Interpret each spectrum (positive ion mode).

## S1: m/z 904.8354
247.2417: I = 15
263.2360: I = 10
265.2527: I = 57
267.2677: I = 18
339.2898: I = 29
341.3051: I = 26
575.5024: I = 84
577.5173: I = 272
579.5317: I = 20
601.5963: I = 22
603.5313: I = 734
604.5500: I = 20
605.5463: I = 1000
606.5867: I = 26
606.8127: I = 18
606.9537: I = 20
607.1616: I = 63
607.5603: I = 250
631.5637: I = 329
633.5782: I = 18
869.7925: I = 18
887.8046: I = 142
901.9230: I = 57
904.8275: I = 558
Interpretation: Main product ions: 887.8046 C57H107O6+, 631.5637 C41H75O4+, 577.5173 C37H69O4+, 575.5024 C37H67O4+, 265.2527 C18H33O+. Lipid: TG 54:2 (C57H106O6, [M+NH4]+). Retention time: 653 s.

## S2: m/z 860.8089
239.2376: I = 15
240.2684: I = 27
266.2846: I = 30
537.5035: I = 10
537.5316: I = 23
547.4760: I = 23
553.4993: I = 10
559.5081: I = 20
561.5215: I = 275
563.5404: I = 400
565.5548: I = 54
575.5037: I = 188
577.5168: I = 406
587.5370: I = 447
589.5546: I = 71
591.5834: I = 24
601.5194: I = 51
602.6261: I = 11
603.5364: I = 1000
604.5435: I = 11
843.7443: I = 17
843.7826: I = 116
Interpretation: Assigned ions: 603.5364 C39H71O4+, 587.5370 C39H71O3+, 577.5168 C37H69O4+, 575.5037 C37H67O4+, 563.5404 C37H71O3+, 561.5215 C37H69O3+. C55H106NO5+; most likely C55H102O5 as [M+NH4]+. No structure assigned. Confidence 0.96. Retention time: 654 s.

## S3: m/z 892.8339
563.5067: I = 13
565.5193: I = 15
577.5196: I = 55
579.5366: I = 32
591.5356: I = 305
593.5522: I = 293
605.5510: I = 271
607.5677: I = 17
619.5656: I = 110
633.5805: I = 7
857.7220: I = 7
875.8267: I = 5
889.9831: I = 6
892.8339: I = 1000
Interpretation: Fragments: 619.5656 C40H75O4+, 605.5510 C39H73O4+, 593.5522 C38H73O4+, 591.5356 C38H71O4+, 579.5366 C37H71O4+, 577.5196 C37H69O4+. triacylglycerol; TG 53:1; C56H106O6; [M+NH4]+. Retention time: 657 s.

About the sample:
Species: Homo sapiens
Run details: material: fasted plasma; clinical group: healthy control; method: positive mode QTOF
Dataset: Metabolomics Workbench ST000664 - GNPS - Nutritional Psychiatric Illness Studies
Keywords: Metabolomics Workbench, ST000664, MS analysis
